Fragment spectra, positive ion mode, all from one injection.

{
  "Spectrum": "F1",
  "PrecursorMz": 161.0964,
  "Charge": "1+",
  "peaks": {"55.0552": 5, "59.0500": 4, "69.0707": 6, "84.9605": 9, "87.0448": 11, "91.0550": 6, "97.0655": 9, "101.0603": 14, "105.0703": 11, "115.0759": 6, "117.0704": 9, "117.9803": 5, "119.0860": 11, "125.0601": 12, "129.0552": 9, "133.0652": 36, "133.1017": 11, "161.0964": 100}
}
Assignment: Composition C11H13O+; not identified further. (p = 0.99). Observed at 812 s.
Candidates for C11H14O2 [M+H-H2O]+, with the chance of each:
3-(4-ethylphenyl)propanoic Acid, CCc1ccc(CCC(=O)O)cc1 0.11
Ethyl 3-phenylpropionate, CCOC(=O)CCc1ccccc1 0.04
none of these 0.85
Annotated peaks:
161.0964 C11H13O+ (precursor)
133.1017 C10H13+ (loss of CO)
133.0652 C9H9O+ (loss of C2H4)
119.0860 C9H11+ (loss of C2H2O)
117.0704 C9H9+ (loss of C2H4O)
105.0703 C8H9+ (loss of C3H4O)
97.0655 C6H9O+ (loss of C5H4)
91.0550 C7H7+ (loss of C4H6O)
69.0707 C5H9+ (loss of C6H4O)
59.0500 C3H7O+
55.0552 C4H7+

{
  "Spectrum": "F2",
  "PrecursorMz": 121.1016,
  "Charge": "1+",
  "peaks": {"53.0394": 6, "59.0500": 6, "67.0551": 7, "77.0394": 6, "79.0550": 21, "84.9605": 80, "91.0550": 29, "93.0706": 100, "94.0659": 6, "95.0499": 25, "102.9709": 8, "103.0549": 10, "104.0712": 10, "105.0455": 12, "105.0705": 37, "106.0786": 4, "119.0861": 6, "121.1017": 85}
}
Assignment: Composition C9H13+; not identified further. (p = 1.00). Observed at 812 s.
Candidates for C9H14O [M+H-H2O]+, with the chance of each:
2-methylocta-3,5,7-trien-2-ol, C=CC=CC=CC(C)(C)O 0.06
nona-3,5,7-trien-2-ol, CC=CC=CC=CC(C)O 0.06
2,6-dimethylhept-5-en-3-yn-2-ol, CC(C)=CC#CC(C)(C)O 0.04
none of these 0.84
Annotated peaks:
121.1017 C9H13+ (precursor)
105.0705 C8H9+ (loss of CH4)
93.0706 C7H9+ (loss of C2H4)
91.0550 C7H7+ (loss of C2H6)
79.0550 C6H7+ (loss of C3H6)
77.0394 C6H5+ (loss of C3H8)
67.0551 C5H7+ (loss of C4H6)
53.0394 C4H5+ (loss of C5H8)

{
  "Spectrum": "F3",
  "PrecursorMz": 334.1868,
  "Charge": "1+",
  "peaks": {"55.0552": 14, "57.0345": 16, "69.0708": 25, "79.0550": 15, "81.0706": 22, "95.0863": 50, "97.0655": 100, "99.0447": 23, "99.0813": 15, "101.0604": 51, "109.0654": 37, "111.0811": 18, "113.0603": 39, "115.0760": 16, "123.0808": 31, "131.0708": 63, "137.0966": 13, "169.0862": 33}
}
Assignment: Likely formula C15H24O7 ([M+NH4]+, ion C15H28NO7+). (p = 0.91). Observed at 813 s.
Candidates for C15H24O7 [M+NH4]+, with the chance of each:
CC1(C)OCC(C2OC(C)(C)OC2C2OC(C)(C)OC2=O)O1 0.11
none of these 0.89
Annotated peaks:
169.0862 C9H13O3+
137.0966 C9H13O+
131.0708 C6H11O3+
123.0808 C8H11O+
115.0760 C6H11O2+
113.0603 C6H9O2+
111.0811 C7H11O+
109.0654 C7H9O+
101.0604 C5H9O2+
99.0813 C6H11O+
99.0447 C5H7O2+
97.0655 C6H9O+
95.0863 C7H11+
81.0706 C6H9+
79.0550 C6H7+
69.0708 C5H9+
57.0345 C3H5O+
55.0552 C4H7+

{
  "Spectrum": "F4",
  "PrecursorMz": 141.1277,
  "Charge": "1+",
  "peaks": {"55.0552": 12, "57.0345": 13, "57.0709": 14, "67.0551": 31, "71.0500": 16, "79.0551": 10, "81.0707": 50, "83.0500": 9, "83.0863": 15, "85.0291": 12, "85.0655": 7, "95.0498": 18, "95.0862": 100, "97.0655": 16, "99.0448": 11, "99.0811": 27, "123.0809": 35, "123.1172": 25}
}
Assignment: Likely formula C9H16O ([M+H]+, ion C9H17O+). (p = 0.97). Observed at 813 s.
Annotated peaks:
123.1172 C9H15+ (loss of H2O)
99.0811 C6H11O+ (loss of C3H6)
97.0655 C6H9O+ (loss of C3H8)
95.0862 C7H11+ (loss of C2H6O)
85.0655 C5H9O+ (loss of C4H8)
83.0863 C6H11+ (loss of C3H6O)
83.0500 C5H7O+ (loss of C4H10)
81.0707 C6H9+ (loss of C3H8O)
79.0551 C6H7+ (loss of C3H10O)
71.0500 C4H7O+ (loss of C5H10)
67.0551 C5H7+ (loss of C4H10O)
57.0709 C4H9+ (loss of C5H8O)
57.0345 C3H5O+ (loss of C6H12)
55.0552 C4H7+ (loss of C5H10O)

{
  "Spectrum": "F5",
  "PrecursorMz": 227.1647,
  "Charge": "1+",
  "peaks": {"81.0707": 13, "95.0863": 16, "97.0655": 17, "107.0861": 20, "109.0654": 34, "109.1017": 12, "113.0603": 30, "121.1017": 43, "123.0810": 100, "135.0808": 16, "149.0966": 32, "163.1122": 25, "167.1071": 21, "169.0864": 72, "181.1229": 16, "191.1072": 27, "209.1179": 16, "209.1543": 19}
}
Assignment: Likely formula C13H22O3 ([M+H]+, ion C13H23O3+). (p = 0.97). Observed at 813 s.
Annotated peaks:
209.1543 C13H21O2+ (loss of H2O)
181.1229 C11H17O2+ (loss of C2H6O)
169.0864 C9H13O3+ (loss of C4H10)
167.1071 C10H15O2+ (loss of C3H8O)
163.1122 C11H15O+ (loss of C2H8O2)
149.0966 C10H13O+ (loss of C3H10O2)
123.0810 C8H11O+
121.1017 C9H13+
113.0603 C6H9O2+
109.1017 C8H13+
109.0654 C7H9O+
107.0861 C8H11+
97.0655 C6H9O+
95.0863 C7H11+
81.0707 C6H9+

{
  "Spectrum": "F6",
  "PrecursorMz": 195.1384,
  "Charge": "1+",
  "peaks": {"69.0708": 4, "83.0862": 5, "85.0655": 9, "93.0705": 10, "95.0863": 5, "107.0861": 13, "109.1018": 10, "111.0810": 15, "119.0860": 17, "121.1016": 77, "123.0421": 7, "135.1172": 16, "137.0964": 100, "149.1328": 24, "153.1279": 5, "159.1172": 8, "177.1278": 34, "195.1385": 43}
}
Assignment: Composition C12H19O2+; not identified further. (p = 1.00). Observed at 814 s.
Annotated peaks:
195.1385 C12H19O2+ (precursor)
177.1278 C12H17O+ (loss of H2O)
159.1172 C12H15+ (loss of 2 H2O)
153.1279 C10H17O+ (loss of C2H2O)
149.1328 C11H17+ (loss of CH2O2)
137.0964 C9H13O+ (loss of C3H6O)
135.1172 C10H15+ (loss of C2H4O2)
121.1016 C9H13+ (loss of C3H6O2)
119.0860 C9H11+ (loss of C3H8O2)
111.0810 C7H11O+ (loss of C5H8O)
109.1018 C8H13+ (loss of C4H6O2)
107.0861 C8H11+ (loss of C4H8O2)
95.0863 C7H11+
93.0705 C7H9+
85.0655 C5H9O+
83.0862 C6H11+

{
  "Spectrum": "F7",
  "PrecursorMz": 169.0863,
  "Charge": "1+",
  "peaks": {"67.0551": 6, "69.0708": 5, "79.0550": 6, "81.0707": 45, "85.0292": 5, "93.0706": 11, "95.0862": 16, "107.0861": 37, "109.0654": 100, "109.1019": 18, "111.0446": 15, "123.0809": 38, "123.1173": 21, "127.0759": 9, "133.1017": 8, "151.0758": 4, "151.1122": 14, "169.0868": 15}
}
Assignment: Composition C9H13O3+; not identified further. (p = 0.99). Observed at 815 s.
Annotated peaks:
169.0868 C9H13O3+ (precursor)
151.0758 C9H11O2+ (loss of H2O)
127.0759 C7H11O2+ (loss of C2H2O)
123.0809 C8H11O+ (loss of CH2O2)
111.0446 C6H7O2+ (loss of C3H6O)
109.0654 C7H9O+ (loss of C2H4O2)
107.0861 C8H11+ (loss of CH2O3)
95.0862 C7H11+ (loss of C2H2O3)
93.0706 C7H9+ (loss of C2H4O3)
85.0292 C4H5O2+ (loss of C5H8O)
81.0707 C6H9+ (loss of C3H4O3)
79.0550 C6H7+ (loss of C3H6O3)
69.0708 C5H9+
67.0551 C5H7+

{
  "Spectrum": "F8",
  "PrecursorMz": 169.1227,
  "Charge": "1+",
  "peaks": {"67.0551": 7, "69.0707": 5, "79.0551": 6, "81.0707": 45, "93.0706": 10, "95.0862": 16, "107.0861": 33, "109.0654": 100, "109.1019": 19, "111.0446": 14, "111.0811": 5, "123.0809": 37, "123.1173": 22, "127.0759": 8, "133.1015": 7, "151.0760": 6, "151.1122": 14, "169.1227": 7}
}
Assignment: Composition C10H17O2+; not identified further. (p = 1.00). Observed at 815 s.
Annotated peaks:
169.1227 C10H17O2+ (precursor)
151.1122 C10H15O+ (loss of H2O)
133.1015 C10H13+ (loss of 2 H2O)
127.0759 C7H11O2+ (loss of C3H6)
123.1173 C9H15+ (loss of CH2O2)
123.0809 C8H11O+ (loss of C2H6O)
111.0811 C7H11O+ (loss of C3H6O)
111.0446 C6H7O2+ (loss of C4H10)
109.1019 C8H13+ (loss of C2H4O2)
109.0654 C7H9O+ (loss of C3H8O)
107.0861 C8H11+ (loss of C2H6O2)
95.0862 C7H11+ (loss of C3H6O2)
93.0706 C7H9+ (loss of C3H8O2)
81.0707 C6H9+ (loss of C4H8O2)
79.0551 C6H7+ (loss of C4H10O2)
69.0707 C5H9+
67.0551 C5H7+

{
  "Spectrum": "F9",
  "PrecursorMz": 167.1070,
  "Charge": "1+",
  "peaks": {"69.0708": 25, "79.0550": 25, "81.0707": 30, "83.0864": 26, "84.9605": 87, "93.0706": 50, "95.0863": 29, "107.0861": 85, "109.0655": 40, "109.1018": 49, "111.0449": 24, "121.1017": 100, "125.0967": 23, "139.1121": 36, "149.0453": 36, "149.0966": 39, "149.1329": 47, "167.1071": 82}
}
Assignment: Composition C10H15O2+; not identified further. May be an in-source fragment. (p = 1.00). Observed at 815 s.
Annotated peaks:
167.1071 C10H15O2+ (precursor)
149.0966 C10H13O+ (loss of H2O)
139.1121 C9H15O+ (loss of CO)
125.0967 C8H13O+ (loss of C2H2O)
121.1017 C9H13+ (loss of CH2O2)
111.0449 C6H7O2+ (loss of C4H8)
109.1018 C8H13+ (loss of C2H2O2)
109.0655 C7H9O+ (loss of C3H6O)
107.0861 C8H11+ (loss of C2H4O2)
95.0863 C7H11+ (loss of C3H4O2)
93.0706 C7H9+ (loss of C3H6O2)
83.0864 C6H11+ (loss of C4H4O2)
81.0707 C6H9+ (loss of C4H6O2)
79.0550 C6H7+ (loss of C4H8O2)
69.0708 C5H9+ (loss of C5H6O2)

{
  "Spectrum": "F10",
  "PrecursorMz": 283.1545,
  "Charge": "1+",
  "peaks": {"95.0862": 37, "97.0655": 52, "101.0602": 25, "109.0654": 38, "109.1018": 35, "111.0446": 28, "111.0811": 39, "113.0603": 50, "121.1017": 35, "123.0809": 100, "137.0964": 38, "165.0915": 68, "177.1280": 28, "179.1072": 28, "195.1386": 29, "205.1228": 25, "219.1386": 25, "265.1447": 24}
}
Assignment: Likely formula C15H22O5 ([M+H]+, ion C15H23O5+). (p = 0.73). Observed at 815 s.
Candidates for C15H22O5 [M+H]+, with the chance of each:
artemisinin, CC1CCC2C(C)C(=O)OC3OC4(C)CCC1C32OO4 0.22
CC(C=CC1(O)C2(C)COC1(C)CC(O)C2)=CC(=O)O 0.09
CC1CCC23OOC(C)(O2)C2OC3(C1)C(C)C(=O)C2C 0.05
none of these 0.64
Annotated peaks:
265.1447 C15H21O4+ (loss of H2O)
219.1386 C14H19O2+ (loss of CH2O2 + H2O)
205.1228 C13H17O2+ (loss of C2H6O3)
195.1386 C12H19O2+ (loss of C3H4O3)
179.1072 C11H15O2+
177.1280 C12H17O+
165.0915 C10H13O2+
137.0964 C9H13O+
123.0809 C8H11O+
121.1017 C9H13+
113.0603 C6H9O2+
111.0811 C7H11O+
111.0446 C6H7O2+
109.1018 C8H13+
109.0654 C7H9O+
101.0602 C5H9O2+
97.0655 C6H9O+
95.0862 C7H11+

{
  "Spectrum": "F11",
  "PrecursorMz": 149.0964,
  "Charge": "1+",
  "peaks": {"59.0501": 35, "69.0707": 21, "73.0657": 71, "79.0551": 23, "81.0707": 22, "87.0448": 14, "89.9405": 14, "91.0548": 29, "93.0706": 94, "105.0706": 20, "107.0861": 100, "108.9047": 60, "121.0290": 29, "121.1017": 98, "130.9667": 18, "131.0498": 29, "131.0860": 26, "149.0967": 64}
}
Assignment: Composition C10H13O+; not identified further. (p = 1.00) May be an in-source fragment of F5. Observed at 815 s.
Annotated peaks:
149.0967 C10H13O+ (precursor)
131.0860 C10H11+ (loss of H2O)
121.1017 C9H13+ (loss of CO)
107.0861 C8H11+ (loss of C2H2O)
105.0706 C8H9+ (loss of C2H4O)
93.0706 C7H9+ (loss of C3H4O)
91.0548 C7H7+ (loss of C3H6O)
81.0707 C6H9+ (loss of C4H4O)
79.0551 C6H7+ (loss of C4H6O)
73.0657 C4H9O+ (loss of C6H4)
69.0707 C5H9+ (loss of C5H4O)
59.0501 C3H7O+ (loss of C7H6)

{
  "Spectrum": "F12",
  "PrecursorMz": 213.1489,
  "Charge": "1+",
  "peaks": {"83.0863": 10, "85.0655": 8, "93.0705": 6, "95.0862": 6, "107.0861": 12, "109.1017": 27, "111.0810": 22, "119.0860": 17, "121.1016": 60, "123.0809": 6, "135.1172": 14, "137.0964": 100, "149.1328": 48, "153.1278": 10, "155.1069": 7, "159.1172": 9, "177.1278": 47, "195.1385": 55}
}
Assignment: Likely formula C12H20O3 ([M+H]+, ion C12H21O3+). (p = 0.94). Observed at 816 s.
Annotated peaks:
195.1385 C12H19O2+ (loss of H2O)
177.1278 C12H17O+ (loss of 2 H2O)
159.1172 C12H15+ (loss of 3 H2O)
155.1069 C9H15O2+ (loss of C3H6O)
153.1278 C10H17O+ (loss of C2H4O2)
149.1328 C11H17+ (loss of CH2O2 + H2O)
137.0964 C9H13O+ (loss of C3H8O2)
135.1172 C10H15+ (loss of C2H6O3)
123.0809 C8H11O+ (loss of C4H10O2)
121.1016 C9H13+ (loss of C3H8O3)
119.0860 C9H11+ (loss of C3H10O3)
111.0810 C7H11O+
109.1017 C8H13+
107.0861 C8H11+
95.0862 C7H11+
93.0705 C7H9+
85.0655 C5H9O+
83.0863 C6H11+

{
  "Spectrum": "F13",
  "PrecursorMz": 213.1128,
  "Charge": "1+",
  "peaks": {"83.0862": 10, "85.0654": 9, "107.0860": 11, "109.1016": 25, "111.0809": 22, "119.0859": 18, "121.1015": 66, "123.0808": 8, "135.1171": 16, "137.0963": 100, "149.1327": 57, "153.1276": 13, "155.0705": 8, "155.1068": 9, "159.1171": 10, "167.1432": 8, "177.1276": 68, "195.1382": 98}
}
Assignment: Composition C11H17O4+; not identified further. (p = 0.93). Observed at 816 s.
Annotated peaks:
155.1068 C9H15O2+ (loss of C2H2O2)
155.0705 C8H11O3+ (loss of C3H6O)
137.0963 C9H13O+ (loss of C2H4O3)
135.1171 C10H15+ (loss of CH2O4)
123.0808 C8H11O+ (loss of C3H6O3)
121.1015 C9H13+ (loss of C2H4O4)
119.0859 C9H11+ (loss of C2H6O4)
111.0809 C7H11O+
109.1016 C8H13+
107.0860 C8H11+
85.0654 C5H9O+
83.0862 C6H11+

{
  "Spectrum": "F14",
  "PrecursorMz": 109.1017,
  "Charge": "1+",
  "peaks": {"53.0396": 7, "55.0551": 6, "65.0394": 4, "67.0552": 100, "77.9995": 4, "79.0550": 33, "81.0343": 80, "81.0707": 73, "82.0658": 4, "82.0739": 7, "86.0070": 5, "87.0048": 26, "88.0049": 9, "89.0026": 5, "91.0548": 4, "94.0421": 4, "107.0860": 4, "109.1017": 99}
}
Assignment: Composition C8H13+; not identified further. (p = 0.97). Observed at 816 s.
Annotated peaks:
109.1017 C8H13+ (precursor)
81.0707 C6H9+ (loss of C2H4)
79.0550 C6H7+ (loss of C2H6)
67.0552 C5H7+ (loss of C3H6)
65.0394 C5H5+ (loss of C3H8)
55.0551 C4H7+ (loss of C4H6)
53.0396 C4H5+ (loss of C4H8)

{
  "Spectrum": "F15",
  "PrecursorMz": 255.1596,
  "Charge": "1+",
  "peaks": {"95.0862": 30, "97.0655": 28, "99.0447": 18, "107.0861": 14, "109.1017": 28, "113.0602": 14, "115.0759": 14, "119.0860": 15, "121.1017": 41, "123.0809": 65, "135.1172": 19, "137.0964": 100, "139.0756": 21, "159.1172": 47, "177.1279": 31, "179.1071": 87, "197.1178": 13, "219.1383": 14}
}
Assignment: Likely formula C14H22O4 ([M+H]+, ion C14H23O4+). (p = 0.93). Observed at 817 s.
Annotated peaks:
219.1383 C14H19O2+ (loss of 2 H2O)
197.1178 C11H17O3+ (loss of C3H6O)
179.1071 C11H15O2+ (loss of C3H8O2)
177.1279 C12H17O+ (loss of C2H6O3)
159.1172 C12H15+ (loss of C2H8O4)
139.0756 C8H11O2+
137.0964 C9H13O+
135.1172 C10H15+
123.0809 C8H11O+
121.1017 C9H13+
119.0860 C9H11+
115.0759 C6H11O2+
113.0602 C6H9O2+
109.1017 C8H13+
107.0861 C8H11+
99.0447 C5H7O2+
97.0655 C6H9O+
95.0862 C7H11+

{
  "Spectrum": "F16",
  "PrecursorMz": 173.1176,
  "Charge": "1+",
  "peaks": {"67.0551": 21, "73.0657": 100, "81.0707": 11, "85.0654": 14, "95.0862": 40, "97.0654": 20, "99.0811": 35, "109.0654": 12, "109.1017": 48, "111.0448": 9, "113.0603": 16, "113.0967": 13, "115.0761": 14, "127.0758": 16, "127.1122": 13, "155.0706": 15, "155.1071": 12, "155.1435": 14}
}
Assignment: Composition C9H17O3+; not identified further. (p = 1.00). Observed at 817 s.
Annotated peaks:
155.1071 C9H15O2+ (loss of H2O)
127.1122 C8H15O+ (loss of CH2O2)
127.0758 C7H11O2+ (loss of C2H6O)
115.0761 C6H11O2+ (loss of C3H6O)
113.0967 C7H13O+ (loss of C2H4O2)
113.0603 C6H9O2+ (loss of C3H8O)
111.0448 C6H7O2+ (loss of C3H10O)
109.1017 C8H13+ (loss of CH2O2 + H2O)
109.0654 C7H9O+ (loss of C2H8O2)
99.0811 C6H11O+ (loss of C3H6O2)
97.0654 C6H9O+ (loss of C3H8O2)
95.0862 C7H11+ (loss of C2H6O3)
85.0654 C5H9O+ (loss of C4H8O2)
81.0707 C6H9+ (loss of C3H8O3)
73.0657 C4H9O+
67.0551 C5H7+

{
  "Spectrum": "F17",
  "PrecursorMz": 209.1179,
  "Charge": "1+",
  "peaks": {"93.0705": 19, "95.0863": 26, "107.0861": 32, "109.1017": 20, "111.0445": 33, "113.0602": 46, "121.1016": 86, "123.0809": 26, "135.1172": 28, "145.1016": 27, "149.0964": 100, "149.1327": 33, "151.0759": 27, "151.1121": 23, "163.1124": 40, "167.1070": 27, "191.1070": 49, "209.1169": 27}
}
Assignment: Composition C12H17O3+; not identified further. (p = 1.00). Observed at 817 s.
Annotated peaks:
209.1169 C12H17O3+ (precursor)
191.1070 C12H15O2+ (loss of H2O)
167.1070 C10H15O2+ (loss of C2H2O)
163.1124 C11H15O+ (loss of CH2O2)
151.1121 C10H15O+ (loss of C2H2O2)
151.0759 C9H11O2+ (loss of C3H6O)
149.0964 C10H13O+ (loss of C2H4O2)
145.1016 C11H13+ (loss of CH2O2 + H2O)
135.1172 C10H15+ (loss of C2H2O3)
123.0809 C8H11O+ (loss of C4H6O2)
121.1016 C9H13+ (loss of C3H4O3)
113.0602 C6H9O2+ (loss of C6H8O)
111.0445 C6H7O2+ (loss of C6H10O)
109.1017 C8H13+
107.0861 C8H11+
95.0863 C7H11+
93.0705 C7H9+

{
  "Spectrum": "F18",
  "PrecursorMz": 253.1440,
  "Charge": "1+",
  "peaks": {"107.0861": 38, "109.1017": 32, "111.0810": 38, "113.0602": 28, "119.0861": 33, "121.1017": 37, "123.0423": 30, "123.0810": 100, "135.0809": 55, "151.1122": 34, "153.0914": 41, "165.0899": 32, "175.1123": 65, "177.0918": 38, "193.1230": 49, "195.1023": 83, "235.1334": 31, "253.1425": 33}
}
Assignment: Composition C14H21O4+; not identified further. (p = 0.99). Observed at 818 s.
Annotated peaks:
253.1425 C14H21O4+ (precursor)
235.1334 C14H19O3+ (loss of H2O)
195.1023 C11H15O3+ (loss of C3H6O)
193.1230 C12H17O2+ (loss of C2H4O2)
177.0918 C11H13O2+ (loss of C3H8O2)
175.1123 C12H15O+ (loss of C2H6O3)
153.0914 C9H13O2+
151.1122 C10H15O+
135.0809 C9H11O+
123.0810 C8H11O+
121.1017 C9H13+
119.0861 C9H11+
113.0602 C6H9O2+
111.0810 C7H11O+
109.1017 C8H13+
107.0861 C8H11+

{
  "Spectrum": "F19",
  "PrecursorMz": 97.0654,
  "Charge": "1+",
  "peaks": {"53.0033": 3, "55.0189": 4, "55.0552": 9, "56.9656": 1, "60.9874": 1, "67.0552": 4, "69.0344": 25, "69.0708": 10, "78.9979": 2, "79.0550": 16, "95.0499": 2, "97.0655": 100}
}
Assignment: Composition C6H9O+; not identified further. (p = 1.00). Observed at 818 s.
Annotated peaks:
97.0655 C6H9O+ (precursor)
79.0550 C6H7+ (loss of H2O)
69.0708 C5H9+ (loss of CO)
69.0344 C4H5O+ (loss of C2H4)
67.0552 C5H7+ (loss of CH2O)
55.0552 C4H7+ (loss of C2H2O)
55.0189 C3H3O+ (loss of C3H6)
53.0033 C3HO+ (loss of C3H8)

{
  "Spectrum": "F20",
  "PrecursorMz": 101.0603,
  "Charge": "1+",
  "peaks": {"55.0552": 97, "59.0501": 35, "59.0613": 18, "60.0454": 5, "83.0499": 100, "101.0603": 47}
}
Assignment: Composition C5H9O2+; not identified further. (p = 1.00). Observed at 818 s.
Annotated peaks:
101.0603 C5H9O2+ (precursor)
83.0499 C5H7O+ (loss of H2O)
59.0501 C3H7O+ (loss of C2H2O)
55.0552 C4H7+ (loss of CH2O2)

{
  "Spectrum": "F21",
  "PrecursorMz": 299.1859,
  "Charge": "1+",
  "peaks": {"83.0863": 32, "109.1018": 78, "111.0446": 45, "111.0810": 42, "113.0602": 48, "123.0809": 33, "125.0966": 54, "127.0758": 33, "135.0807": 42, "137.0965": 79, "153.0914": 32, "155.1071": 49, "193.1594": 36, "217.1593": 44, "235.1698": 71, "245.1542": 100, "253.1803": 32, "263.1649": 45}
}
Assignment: Composition C16H27O5+; not identified further. (p = 0.99). Observed at 819 s.
Annotated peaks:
263.1649 C16H23O3+ (loss of 2 H2O)
253.1803 C15H25O3+ (loss of CH2O2)
245.1542 C16H21O2+ (loss of 3 H2O)
235.1698 C15H23O2+ (loss of CH2O2 + H2O)
217.1593 C15H21O+ (loss of CH6O4)
193.1594 C13H21O+
155.1071 C9H15O2+
153.0914 C9H13O2+
137.0965 C9H13O+
135.0807 C9H11O+
127.0758 C7H11O2+
125.0966 C8H13O+
123.0809 C8H11O+
113.0602 C6H9O2+
111.0810 C7H11O+
111.0446 C6H7O2+
109.1018 C8H13+
83.0863 C6H11+

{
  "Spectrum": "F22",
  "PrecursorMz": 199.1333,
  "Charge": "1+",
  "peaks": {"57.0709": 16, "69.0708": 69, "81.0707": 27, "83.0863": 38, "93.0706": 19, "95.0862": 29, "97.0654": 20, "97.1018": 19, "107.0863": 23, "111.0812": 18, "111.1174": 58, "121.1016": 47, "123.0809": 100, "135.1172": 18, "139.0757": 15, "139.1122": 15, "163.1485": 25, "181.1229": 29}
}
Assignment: Likely formula C11H18O3 ([M+H]+, ion C11H19O3+). (p = 0.86). Observed at 819 s.
Annotated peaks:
181.1229 C11H17O2+ (loss of H2O)
139.1122 C9H15O+ (loss of C2H4O2)
139.0757 C8H11O2+ (loss of C3H8O)
135.1172 C10H15+ (loss of CH2O2 + H2O)
123.0809 C8H11O+ (loss of C3H8O2)
121.1016 C9H13+ (loss of C2H6O3)
111.1174 C8H15+ (loss of C3H4O3)
111.0812 C7H11O+ (loss of C4H8O2)
107.0863 C8H11+ (loss of C3H8O3)
97.1018 C7H13+
97.0654 C6H9O+
95.0862 C7H11+
93.0706 C7H9+
83.0863 C6H11+
81.0707 C6H9+
69.0708 C5H9+
57.0709 C4H9+

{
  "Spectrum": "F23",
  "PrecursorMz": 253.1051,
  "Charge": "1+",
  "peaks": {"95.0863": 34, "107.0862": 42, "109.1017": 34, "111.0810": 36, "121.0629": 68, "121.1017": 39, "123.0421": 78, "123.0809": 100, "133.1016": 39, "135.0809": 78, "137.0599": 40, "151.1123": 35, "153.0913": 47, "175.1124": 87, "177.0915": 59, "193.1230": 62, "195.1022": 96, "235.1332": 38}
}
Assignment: Composition C11H18NaO5+; not identified further. Another ion of the same compound would help confirm this. (p = 0.97). Observed at 819 s.
Annotated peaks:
195.1022 C11H15O3+ (loss of H3NaO2)
177.0915 C11H13O2+ (loss of H5NaO3)
153.0913 C9H13O2+
151.1123 C10H15O+
137.0599 C8H9O2+
135.0809 C9H11O+
133.1016 C10H13+
123.0809 C8H11O+
123.0421 C5H8NaO2+
121.1017 C9H13+
121.0629 C6H10NaO+
111.0810 C7H11O+
109.1017 C8H13+
107.0862 C8H11+
95.0863 C7H11+

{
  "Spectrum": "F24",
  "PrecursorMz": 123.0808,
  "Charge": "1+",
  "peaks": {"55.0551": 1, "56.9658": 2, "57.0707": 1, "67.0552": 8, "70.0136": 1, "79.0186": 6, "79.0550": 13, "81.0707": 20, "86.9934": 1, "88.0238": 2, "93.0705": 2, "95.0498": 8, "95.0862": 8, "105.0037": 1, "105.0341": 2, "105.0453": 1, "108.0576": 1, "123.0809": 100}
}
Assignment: Composition C8H11O+; not identified further. (p = 1.00). Observed at 820 s.
Annotated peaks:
123.0809 C8H11O+ (precursor)
95.0862 C7H11+ (loss of CO)
95.0498 C6H7O+ (loss of C2H4)
93.0705 C7H9+ (loss of CH2O)
81.0707 C6H9+ (loss of C2H2O)
79.0550 C6H7+ (loss of C2H4O)
79.0186 C5H3O+ (loss of C3H8)
67.0552 C5H7+ (loss of C3H4O)
55.0551 C4H7+ (loss of C4H4O)

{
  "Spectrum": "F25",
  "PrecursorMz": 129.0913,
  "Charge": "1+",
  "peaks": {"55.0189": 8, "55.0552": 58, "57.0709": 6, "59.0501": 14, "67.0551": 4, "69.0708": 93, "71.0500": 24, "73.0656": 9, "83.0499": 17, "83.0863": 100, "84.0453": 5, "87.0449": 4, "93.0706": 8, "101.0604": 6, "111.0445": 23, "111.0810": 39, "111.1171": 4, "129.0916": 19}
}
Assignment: Likely formula C7H12O2 ([M+H]+, ion C7H13O2+). (p = 0.90). Observed at 820 s.
Annotated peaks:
129.0916 C7H13O2+ (precursor)
111.0810 C7H11O+ (loss of H2O)
101.0604 C5H9O2+ (loss of C2H4)
93.0706 C7H9+ (loss of 2 H2O)
87.0449 C4H7O2+ (loss of C3H6)
83.0863 C6H11+ (loss of CH2O2)
83.0499 C5H7O+ (loss of C2H6O)
73.0656 C4H9O+ (loss of C3H4O)
71.0500 C4H7O+ (loss of C3H6O)
69.0708 C5H9+ (loss of C2H4O2)
67.0551 C5H7+ (loss of C2H6O2)
59.0501 C3H7O+ (loss of C4H6O)
57.0709 C4H9+ (loss of C3H4O2)
55.0552 C4H7+ (loss of C3H6O2)
55.0189 C3H3O+ (loss of C4H10O)

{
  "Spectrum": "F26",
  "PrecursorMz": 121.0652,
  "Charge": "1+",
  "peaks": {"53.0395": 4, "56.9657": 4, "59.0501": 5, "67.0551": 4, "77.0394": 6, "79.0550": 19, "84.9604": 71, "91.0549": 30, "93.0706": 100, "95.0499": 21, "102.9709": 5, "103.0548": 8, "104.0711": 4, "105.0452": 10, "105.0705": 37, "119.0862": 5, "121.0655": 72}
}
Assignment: Composition C8H9O+; not identified further. (p = 1.00). Observed at 820 s.
Annotated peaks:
121.0655 C8H9O+ (precursor)
103.0548 C8H7+ (loss of H2O)
95.0499 C6H7O+ (loss of C2H2)
93.0706 C7H9+ (loss of CO)
91.0549 C7H7+ (loss of CH2O)
79.0550 C6H7+ (loss of C2H2O)
77.0394 C6H5+ (loss of C2H4O)
53.0395 C4H5+ (loss of C4H4O)

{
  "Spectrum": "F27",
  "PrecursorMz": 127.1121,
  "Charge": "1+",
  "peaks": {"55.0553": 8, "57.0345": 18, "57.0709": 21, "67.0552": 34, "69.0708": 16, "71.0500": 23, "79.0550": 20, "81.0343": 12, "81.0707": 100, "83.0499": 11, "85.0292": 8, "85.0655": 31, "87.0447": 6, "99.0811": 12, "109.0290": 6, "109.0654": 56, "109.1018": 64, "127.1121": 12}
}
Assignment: Likely formula C8H14O ([M+H]+, ion C8H15O+). (p = 0.96). Observed at 820 s.
Annotated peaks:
127.1121 C8H15O+ (precursor)
109.1018 C8H13+ (loss of H2O)
99.0811 C6H11O+ (loss of C2H4)
85.0655 C5H9O+ (loss of C3H6)
83.0499 C5H7O+ (loss of C3H8)
81.0707 C6H9+ (loss of C2H6O)
79.0550 C6H7+ (loss of C2H8O)
71.0500 C4H7O+ (loss of C4H8)
69.0708 C5H9+ (loss of C3H6O)
67.0552 C5H7+ (loss of C3H8O)
57.0709 C4H9+ (loss of C4H6O)
57.0345 C3H5O+ (loss of C5H10)
55.0553 C4H7+ (loss of C4H8O)

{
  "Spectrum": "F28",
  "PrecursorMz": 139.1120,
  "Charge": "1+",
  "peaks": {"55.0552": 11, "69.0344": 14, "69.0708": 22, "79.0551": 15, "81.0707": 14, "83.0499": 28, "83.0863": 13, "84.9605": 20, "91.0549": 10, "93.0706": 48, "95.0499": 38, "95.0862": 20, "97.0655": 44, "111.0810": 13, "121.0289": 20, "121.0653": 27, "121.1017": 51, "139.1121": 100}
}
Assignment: Composition C9H15O+; not identified further. (p = 1.00). Observed at 821 s.
Annotated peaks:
139.1121 C9H15O+ (precursor)
121.1017 C9H13+ (loss of H2O)
111.0810 C7H11O+ (loss of C2H4)
97.0655 C6H9O+ (loss of C3H6)
95.0862 C7H11+ (loss of C2H4O)
95.0499 C6H7O+ (loss of C3H8)
93.0706 C7H9+ (loss of C2H6O)
91.0549 C7H7+ (loss of C2H8O)
83.0863 C6H11+ (loss of C3H4O)
83.0499 C5H7O+ (loss of C4H8)
81.0707 C6H9+ (loss of C3H6O)
79.0551 C6H7+ (loss of C3H8O)
69.0708 C5H9+ (loss of C4H6O)
69.0344 C4H5O+ (loss of C5H10)
55.0552 C4H7+ (loss of C5H8O)

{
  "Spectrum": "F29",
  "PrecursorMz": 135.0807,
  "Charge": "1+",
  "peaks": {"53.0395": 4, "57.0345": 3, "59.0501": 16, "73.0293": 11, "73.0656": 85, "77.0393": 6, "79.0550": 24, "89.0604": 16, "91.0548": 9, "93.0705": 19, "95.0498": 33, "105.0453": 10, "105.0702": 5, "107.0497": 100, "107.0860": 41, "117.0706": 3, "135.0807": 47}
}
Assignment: Composition C9H11O+; not identified further. (p = 1.00). Observed at 821 s.
Annotated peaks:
135.0807 C9H11O+ (precursor)
107.0860 C8H11+ (loss of CO)
107.0497 C7H7O+ (loss of C2H4)
105.0702 C8H9+ (loss of CH2O)
95.0498 C6H7O+ (loss of C3H4)
93.0705 C7H9+ (loss of C2H2O)
91.0548 C7H7+ (loss of C2H4O)
79.0550 C6H7+ (loss of C3H4O)
77.0393 C6H5+ (loss of C3H6O)
59.0501 C3H7O+ (loss of C6H4)
53.0395 C4H5+ (loss of C5H6O)

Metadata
Source given for the study: C57BL/6
Instrument: Q-Exactive
Study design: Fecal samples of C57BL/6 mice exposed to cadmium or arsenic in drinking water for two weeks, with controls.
This injection: method: nanoLC Q-Exactive positive DDA
Study: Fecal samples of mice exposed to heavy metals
